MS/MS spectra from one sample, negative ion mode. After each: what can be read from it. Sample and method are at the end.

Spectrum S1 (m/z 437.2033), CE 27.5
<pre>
437.2028 = 100 precursor
59.0139 = 92 C2H3O2-
71.0139 = 90 C3H3O2-
101.0246 = 73 C4H5O3-
305.1609 = 67 C14H25O7-
89.0246 = 50 C3H5O3-
85.0296 = 43 C4H5O2-
73.0295 = 41 C3H5O2-
113.0246 = 35 C5H5O3-
161.0458 = 32 C6H9O5-
</pre>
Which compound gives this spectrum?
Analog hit: 1-Octen-3-yl primeveroside | C=CC(CCCCC)OC1OC(COC2OCC(O)C(O)C2O)C(O)C(O)C1O | [M-H]- | delta +15.9949 | +O. (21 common, 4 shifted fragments) Formula C19H34O11, [M-H]-. Most simply an extra oxygen (hydroxylated or oxidized form), position undetermined. The formula is firmer than the structure.

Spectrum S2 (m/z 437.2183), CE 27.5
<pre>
111.0089 = 100 C5H3O3-
85.0296 = 21 C4H5O2-
129.0196 = 19 C5H5O4-
325.2023 = 13 C18H29O5-
307.1915 = 9 C18H27O4-
67.0190 = 8 C4H3O-
331.2282 = 7 C21H31O3-
201.1132 = 4 C10H17O4-
125.0975 = 4
213.1132 = 3
</pre>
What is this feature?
Ion C23H33O8-, likely [M-H]- of C23H34O8; structure open. Estimated probability 0.99.

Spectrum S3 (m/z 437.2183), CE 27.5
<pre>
111.0089 = 100 C5H3O3-
85.0296 = 43 C4H5O2-
129.0196 = 38 C5H5O4-
325.2020 = 13 C18H29O5-
307.1920 = 11 C18H27O4-
289.1811 = 8 C18H25O3-
67.0190 = 6 C4H3O-
201.1135 = 4 C10H17O4-
125.0975 = 3
213.1138 = 3
</pre>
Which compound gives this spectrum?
Ion C23H33O8-, likely [M-H]- of C23H34O8; structure open. Estimated probability 0.99.

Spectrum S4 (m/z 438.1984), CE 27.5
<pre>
61.9884 = 100
59.0138 = 11 C2H3O2-
71.0138 = 4
375.2013 = 3
83.0136 = 2
111.0083 = 2
101.0249 = 2
386.2644 = 2
</pre>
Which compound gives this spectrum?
Level 4: C18H32NO11-.

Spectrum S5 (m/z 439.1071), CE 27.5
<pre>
96.9602 = 100 HO4S-
439.1069 = 62 precursor
79.9574 = 11
409.0964 = 10 C19H21O8S- loss of CH2O
110.9759 = 9 CH3O4S-
314.1164 = 7
329.1404 = 4
394.0724 = 3
269.0817 = 2
59.0139 = 2
</pre>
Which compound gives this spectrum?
Ion C20H23O9S-, likely [M-H]- of C20H24O9S; structure open. Estimated probability 0.90.
Structure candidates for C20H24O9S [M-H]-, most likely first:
  COc1cc(CC2COC(c3ccc(O)c(OC)c3)C2COS(=O)(=O)O)ccc1O (in silico), p=0.13
  COc1cc(C2c3cc(O)c(OC)cc3CC(CO)C2COS(=O)(=O)O)ccc1O, p=0.05
  none of these, p=0.82

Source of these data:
Source given for the study: Aconitum carmichaelii
Acquired on: Q Exactive
Project: Reference metabolome of Aconitum carmichaelii, several tissues, redundant spectra removed
